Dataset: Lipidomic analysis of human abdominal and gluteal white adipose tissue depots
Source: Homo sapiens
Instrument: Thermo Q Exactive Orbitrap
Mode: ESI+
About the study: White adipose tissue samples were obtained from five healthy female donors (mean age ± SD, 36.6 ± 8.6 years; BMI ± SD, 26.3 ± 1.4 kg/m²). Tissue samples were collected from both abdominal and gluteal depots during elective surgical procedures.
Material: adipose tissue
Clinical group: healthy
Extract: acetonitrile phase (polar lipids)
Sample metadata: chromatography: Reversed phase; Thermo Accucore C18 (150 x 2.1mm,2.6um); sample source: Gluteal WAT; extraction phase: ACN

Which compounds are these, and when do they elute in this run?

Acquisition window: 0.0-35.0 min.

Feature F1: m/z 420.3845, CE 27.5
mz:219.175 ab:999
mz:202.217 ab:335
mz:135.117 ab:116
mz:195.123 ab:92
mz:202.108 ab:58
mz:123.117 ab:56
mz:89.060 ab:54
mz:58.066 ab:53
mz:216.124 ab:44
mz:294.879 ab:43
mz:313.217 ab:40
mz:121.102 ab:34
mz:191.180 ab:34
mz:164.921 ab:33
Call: Fragment formulas: 219.175 C15H23O+, 202.217 C12H28NO+, 135.117 C10H15+, 123.117 C9H15+. The ion is C27H50NO2+. Likely class: Benzene and substituted derivatives. Estimated probability 0.98. RT = 1.90 min.
Ranked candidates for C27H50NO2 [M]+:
- CCCCCCCCCOC[N+](C)(C)Cc1cc(C(C)(C)C)c(O)c(C(C)(C)C)c1 0.18
- none of these 0.82

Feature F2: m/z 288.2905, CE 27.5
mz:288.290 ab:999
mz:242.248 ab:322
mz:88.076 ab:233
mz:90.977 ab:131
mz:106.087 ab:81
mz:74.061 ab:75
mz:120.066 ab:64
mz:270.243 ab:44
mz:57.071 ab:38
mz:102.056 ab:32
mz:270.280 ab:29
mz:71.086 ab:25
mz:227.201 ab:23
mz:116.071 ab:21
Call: The ion is C17H38NO2+. Estimated probability 1.00. RT = 1.32 min

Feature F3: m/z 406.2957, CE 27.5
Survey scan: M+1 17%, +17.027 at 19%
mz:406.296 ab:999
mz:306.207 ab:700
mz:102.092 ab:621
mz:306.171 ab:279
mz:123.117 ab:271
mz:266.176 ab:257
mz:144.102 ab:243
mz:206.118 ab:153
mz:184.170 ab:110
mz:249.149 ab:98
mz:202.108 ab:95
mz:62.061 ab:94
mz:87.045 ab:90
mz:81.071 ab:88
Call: Fragment formulas: 306.207 C18H28NO3+, 306.171 C17H24NO4+, 266.176 C15H24NO3+, 144.102 C7H14NO2+, 123.117 C9H15+, 102.092 C5H12NO+. The ion is C24H40NO4+. Estimated probability 0.95. RT = 0.91 min

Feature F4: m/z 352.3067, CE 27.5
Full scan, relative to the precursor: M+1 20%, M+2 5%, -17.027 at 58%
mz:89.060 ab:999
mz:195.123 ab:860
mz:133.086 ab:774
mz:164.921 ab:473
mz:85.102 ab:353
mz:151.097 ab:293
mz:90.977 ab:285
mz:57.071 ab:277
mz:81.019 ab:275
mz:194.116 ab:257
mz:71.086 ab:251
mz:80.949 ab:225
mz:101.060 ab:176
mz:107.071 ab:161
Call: Fragment formulas: 195.123 C8H19O5+, 151.097 C6H15O4+, 85.102 C6H13+, 57.071 C4H9+. Ion C18H42NO5+, likely [M+NH4]+ of C18H38O5; structure open. Likely class: Organooxygen compounds. Estimated probability 0.94. RT = 2.08 min.
Ranked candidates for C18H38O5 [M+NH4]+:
- 2-[2-[2-(2-decoxyethoxy)ethoxy]ethoxy]ethanol, CCCCCCCCCCOCCOCCOCCOCCO 0.45
- 2-[2-[2-(2-decan-2-yloxyethoxy)ethoxy]ethoxy]ethanol, CCCCCCCCC(C)OCCOCCOCCOCCO 0.14
- none of these 0.41

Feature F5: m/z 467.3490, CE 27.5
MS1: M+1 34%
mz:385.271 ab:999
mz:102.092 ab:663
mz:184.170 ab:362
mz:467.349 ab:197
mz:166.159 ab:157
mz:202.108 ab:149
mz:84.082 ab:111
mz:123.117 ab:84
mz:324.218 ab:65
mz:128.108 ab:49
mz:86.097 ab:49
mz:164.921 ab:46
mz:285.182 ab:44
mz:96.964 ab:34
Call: The ion is C26H47N2O5+. Another ion of the same compound would help confirm this. Estimated probability 0.92. RT = 0.89 min

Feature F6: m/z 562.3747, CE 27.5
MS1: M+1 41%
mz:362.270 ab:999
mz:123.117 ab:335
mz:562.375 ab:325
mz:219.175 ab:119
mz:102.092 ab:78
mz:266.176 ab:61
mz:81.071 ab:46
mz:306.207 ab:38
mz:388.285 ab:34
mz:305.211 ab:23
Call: Assigned ions: 362.270 C22H36NO3+, 219.175 C15H23O+, 123.117 C9H15+, 102.092 C5H12NO+. Best ion formula, uncertain: C32H52NO7+. Estimated probability 0.61. RT = 1.30 min

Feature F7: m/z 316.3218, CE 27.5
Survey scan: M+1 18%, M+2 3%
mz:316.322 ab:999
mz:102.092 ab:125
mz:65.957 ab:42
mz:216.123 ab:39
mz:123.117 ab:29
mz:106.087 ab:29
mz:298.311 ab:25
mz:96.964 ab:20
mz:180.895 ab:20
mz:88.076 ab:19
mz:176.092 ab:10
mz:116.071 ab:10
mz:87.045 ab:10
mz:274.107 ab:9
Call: Peaks explained: 298.311 C19H40NO+, 123.117 C9H15+, 87.045 C4H7O2+. The ion is C19H42NO2+. Estimated probability 0.99. RT = 2.12 min

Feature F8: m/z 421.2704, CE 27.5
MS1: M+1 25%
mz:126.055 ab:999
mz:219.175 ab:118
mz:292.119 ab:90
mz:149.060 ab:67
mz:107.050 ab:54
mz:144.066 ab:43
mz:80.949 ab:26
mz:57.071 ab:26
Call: Main product ions: 292.119 C15H18NO5+, 219.175 C15H23O+, 149.060 C9H9O2+, 144.066 C6H10NO3+, 126.055 C6H8NO2+, 107.050 C7H7O+. Ion C23H37N2O5+, likely [M+NH4]+ of C23H33NO5; structure open. Estimated probability 0.87. RT = 1.35 min.
Ranked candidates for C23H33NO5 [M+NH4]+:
- CC(C)(C)c1cc(CCC(=O)OCCN2C(=O)CCC2=O)cc(C(C)(C)C)c1O (in silico) 0.20
- none of these 0.80

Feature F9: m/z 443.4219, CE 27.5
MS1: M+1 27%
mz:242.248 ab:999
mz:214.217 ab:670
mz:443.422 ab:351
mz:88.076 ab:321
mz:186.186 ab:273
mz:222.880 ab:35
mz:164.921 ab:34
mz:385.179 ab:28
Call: Formula only (level 4): C26H54N2O3, [M+H]+. RT = 2.77 min

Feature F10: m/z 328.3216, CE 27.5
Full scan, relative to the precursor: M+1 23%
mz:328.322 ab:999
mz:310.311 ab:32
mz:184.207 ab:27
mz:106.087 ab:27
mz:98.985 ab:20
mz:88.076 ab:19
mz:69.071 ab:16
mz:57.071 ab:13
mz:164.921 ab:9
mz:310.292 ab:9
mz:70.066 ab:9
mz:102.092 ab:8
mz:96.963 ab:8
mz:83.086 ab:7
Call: Main product ions: 310.311 C20H40NO+, 184.207 C12H26N+, 83.086 C6H11+, 69.071 C5H9+, 57.071 C4H9+. The ion is C20H42NO2+. Estimated probability 1.00. RT = 1.81 min

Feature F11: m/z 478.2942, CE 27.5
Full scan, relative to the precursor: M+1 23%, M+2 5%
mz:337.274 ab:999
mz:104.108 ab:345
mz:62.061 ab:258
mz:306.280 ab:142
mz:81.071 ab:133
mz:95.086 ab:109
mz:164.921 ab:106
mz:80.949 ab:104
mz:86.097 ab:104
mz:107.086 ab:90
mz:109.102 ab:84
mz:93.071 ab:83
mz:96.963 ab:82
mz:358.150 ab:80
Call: Main product ions: 337.274 C21H37O3+, 104.108 C5H14NO+. The ion is C23H45NO7P+. Likely class: Glycerophospholipids. Estimated probability 0.99. RT = 2.61 min

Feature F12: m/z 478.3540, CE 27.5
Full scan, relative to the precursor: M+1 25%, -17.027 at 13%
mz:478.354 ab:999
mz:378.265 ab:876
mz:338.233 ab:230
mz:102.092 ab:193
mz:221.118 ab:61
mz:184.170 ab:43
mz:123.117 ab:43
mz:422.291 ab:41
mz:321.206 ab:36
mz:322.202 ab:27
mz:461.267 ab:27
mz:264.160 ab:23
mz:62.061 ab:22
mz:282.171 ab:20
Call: Formula only (level 4): ion C28H48NO5+; adduct uncertain. RT = 0.97 min

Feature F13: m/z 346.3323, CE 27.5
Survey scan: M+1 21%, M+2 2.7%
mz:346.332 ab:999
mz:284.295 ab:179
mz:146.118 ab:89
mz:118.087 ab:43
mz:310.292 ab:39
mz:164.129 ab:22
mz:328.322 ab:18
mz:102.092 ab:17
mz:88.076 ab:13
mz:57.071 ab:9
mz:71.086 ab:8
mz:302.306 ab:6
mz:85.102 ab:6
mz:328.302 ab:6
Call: Peaks explained: 284.295 C18H38NO+, 164.129 C7H18NO3+, 146.118 C7H16NO2+, 118.087 C5H12NO2+. Ion C20H44NO3+, likely [M+H]+ of C20H43NO3; structure open. Likely class: Organonitrogen compounds. Estimated probability 0.85. RT = 1.61 min.
Ranked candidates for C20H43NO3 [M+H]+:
- CCCCCCCCCCCCCOCCCN(CCO)CCO (in silico) 0.12
- CC(C)CCCCCCCCCCOCCCN(CCO)CCO 0.09
- none of these 0.79

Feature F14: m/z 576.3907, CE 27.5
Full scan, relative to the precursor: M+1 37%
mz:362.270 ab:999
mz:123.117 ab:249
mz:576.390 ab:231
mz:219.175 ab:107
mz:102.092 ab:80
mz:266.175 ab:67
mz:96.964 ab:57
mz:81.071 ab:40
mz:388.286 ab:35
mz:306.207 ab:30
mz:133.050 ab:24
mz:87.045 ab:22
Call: Fragments: 362.270 C22H36NO3+, 219.175 C15H23O+, 123.117 C9H15+. Best ion formula, uncertain: C33H54NO7+. Likely class: Benzene and substituted derivatives. Estimated probability 0.62. RT = 1.67 min

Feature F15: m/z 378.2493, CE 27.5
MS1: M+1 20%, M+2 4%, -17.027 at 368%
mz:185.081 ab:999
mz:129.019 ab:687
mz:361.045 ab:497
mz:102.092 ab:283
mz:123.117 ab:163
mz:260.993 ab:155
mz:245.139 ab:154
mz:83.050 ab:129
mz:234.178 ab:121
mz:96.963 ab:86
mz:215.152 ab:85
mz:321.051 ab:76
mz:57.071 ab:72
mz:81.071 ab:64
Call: Peaks explained: 185.081 C9H13O4+, 129.019 C5H5O4+. The ion is C18H36NO7+. Likely class: Carboxylic acids and derivatives. Estimated probability 1.00. RT = 0.75 min

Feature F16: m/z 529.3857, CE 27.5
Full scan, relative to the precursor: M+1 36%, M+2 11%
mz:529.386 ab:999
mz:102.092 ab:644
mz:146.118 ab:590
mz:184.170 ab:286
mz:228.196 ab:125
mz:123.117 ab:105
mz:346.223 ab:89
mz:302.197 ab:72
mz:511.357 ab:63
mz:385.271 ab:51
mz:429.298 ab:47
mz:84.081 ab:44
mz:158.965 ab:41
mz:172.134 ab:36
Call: Fragments: 184.170 C11H22NO+, 146.118 C7H16NO2+, 102.092 C5H12NO+. Ion C28H53N2O7+, likely [M+H]+ of C28H52N2O7; structure open. Estimated probability 0.90. RT = 0.81 min

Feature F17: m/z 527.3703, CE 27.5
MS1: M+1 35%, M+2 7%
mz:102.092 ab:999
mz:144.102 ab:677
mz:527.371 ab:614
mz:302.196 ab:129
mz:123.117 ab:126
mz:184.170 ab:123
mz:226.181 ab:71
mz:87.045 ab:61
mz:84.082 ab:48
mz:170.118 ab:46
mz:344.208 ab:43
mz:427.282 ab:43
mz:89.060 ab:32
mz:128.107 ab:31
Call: Main product ions: 302.196 C15H28NO5+, 226.181 C13H24NO2+, 184.170 C11H22NO+, 144.102 C7H14NO2+, 123.117 C9H15+, 102.092 C5H12NO+. Ion C28H51N2O7+, likely [M+H]+ of C28H50N2O7; structure open. Estimated probability 0.90. RT = 0.87 min.
Ranked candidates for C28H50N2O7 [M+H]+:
- CC(=O)OCCN1C(C)(C)CC(OC(=O)CCC(=O)OC2CC(C)(C)N(CCO)C(C)(C)C2)CC1(C)C (in silico) 0.13
- none of these 0.87

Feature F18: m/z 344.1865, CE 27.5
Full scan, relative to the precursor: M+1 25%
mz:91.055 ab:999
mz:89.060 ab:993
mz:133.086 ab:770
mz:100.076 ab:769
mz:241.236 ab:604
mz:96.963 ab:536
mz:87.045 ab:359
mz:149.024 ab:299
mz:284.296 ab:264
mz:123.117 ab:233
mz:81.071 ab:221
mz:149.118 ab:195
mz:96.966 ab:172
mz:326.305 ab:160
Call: Fragments: 91.055 C7H7+, 87.045 C4H7O2+. The ion is C20H26NO4+. Estimated probability 1.00. RT = 1.73 min

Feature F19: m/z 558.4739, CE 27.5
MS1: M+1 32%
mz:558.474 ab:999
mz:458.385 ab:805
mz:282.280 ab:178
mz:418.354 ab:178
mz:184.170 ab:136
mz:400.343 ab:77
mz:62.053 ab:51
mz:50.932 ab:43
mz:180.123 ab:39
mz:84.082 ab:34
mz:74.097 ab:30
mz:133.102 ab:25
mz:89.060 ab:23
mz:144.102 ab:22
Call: Fragment formulas: 458.385 C26H52NO5+, 282.280 C18H36NO+. The ion is C32H64NO6+. Estimated probability 0.91. RT = 3.19 min
